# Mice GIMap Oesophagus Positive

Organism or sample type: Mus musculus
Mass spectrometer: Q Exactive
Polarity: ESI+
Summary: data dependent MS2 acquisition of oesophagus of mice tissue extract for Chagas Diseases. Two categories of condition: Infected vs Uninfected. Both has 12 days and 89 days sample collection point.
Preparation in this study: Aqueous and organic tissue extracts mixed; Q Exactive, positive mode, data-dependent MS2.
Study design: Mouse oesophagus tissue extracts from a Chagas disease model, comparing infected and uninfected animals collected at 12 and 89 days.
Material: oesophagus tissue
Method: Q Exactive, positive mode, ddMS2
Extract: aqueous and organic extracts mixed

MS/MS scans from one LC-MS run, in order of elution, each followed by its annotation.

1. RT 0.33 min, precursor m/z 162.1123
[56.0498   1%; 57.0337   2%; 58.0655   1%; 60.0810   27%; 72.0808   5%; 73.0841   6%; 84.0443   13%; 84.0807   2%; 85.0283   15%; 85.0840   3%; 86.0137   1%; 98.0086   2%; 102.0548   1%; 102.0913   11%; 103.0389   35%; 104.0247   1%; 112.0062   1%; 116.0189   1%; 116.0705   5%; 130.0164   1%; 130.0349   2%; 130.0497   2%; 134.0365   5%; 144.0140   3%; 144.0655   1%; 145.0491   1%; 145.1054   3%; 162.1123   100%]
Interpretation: The ion is C7H16NO3+.
Peak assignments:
- 56.0498 = C3H6N+
- 57.0337 = C3H5O+
- 60.0810 = C3H10N+
- 72.0808 = C4H10N+ loss of C3H6O3
- 84.0443 = C4H6NO+ loss of C3H10O2
- 84.0807 = C5H10N+ loss of C2H6O3
- 85.0283 = C4H5O2+ loss of C3H11NO
- 102.0913 = C5H12NO+ loss of C2H4O2
- 103.0389 = C4H7O3+ loss of C3H9N
- 116.0705 = C5H10NO2+ loss of C2H6O
- 162.1123 = C7H16NO3+ precursor

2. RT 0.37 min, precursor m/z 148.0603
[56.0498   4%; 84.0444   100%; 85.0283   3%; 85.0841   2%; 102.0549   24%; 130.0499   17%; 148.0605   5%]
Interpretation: [M+H]+ of glutamic acid (C5H9NO4); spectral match. C(CC(=O)O)C(N)C(=O)O.
Peak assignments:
- 56.0498 = C3H6N+ loss of C2H4O4
- 84.0444 = C4H6NO+ loss of CH2O2 + H2O
- 85.0283 = C4H5O2+ loss of CH5NO2
- 102.0549 = C4H8NO2+ loss of CH2O2
- 130.0499 = C5H8NO3+ loss of H2O
- 148.0605 = C5H10NO4+ precursor

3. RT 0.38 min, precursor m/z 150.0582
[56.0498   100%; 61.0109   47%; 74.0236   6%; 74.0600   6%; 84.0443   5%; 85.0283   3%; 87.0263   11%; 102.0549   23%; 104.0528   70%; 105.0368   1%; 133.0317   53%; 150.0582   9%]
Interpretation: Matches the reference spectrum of Methionine. Formula C5H11NO2S, ion [M+H]+, structure CSCCC(N)C(=O)O.
Peak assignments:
- 56.0498 = C3H6N+ loss of C2H6O2S
- 61.0109 = C2H5S+ loss of C3H7NO2
- 74.0236 = C2H4NO2+ loss of C3H8S
- 74.0600 = C3H8NO+ loss of C2H4OS
- 84.0443 = C4H6NO+ loss of CH6OS
- 85.0283 = C4H5O2+ loss of CH7NS
- 87.0263 = C4H7S+ loss of CH5NO2
- 102.0549 = C4H8NO2+ loss of CH4S
- 104.0528 = C4H10NS+ loss of CH2O2
- 105.0368 = C4H9OS+ loss of CH3NO
- 133.0317 = C5H9O2S+ loss of NH3
- 150.0582 = C5H12NO2S+ precursor

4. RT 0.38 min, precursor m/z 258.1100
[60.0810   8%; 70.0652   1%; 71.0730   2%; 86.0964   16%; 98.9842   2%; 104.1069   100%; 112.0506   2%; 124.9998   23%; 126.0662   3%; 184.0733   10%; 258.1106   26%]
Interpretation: Unknown.

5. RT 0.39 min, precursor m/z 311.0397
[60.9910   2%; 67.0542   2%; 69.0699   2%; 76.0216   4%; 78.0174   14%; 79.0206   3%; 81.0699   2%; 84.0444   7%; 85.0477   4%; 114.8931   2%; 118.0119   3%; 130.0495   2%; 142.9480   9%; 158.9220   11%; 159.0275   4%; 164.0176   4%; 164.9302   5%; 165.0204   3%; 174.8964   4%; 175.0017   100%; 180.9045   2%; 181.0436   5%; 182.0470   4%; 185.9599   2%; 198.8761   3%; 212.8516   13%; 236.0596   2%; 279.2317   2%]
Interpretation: Unassigned.
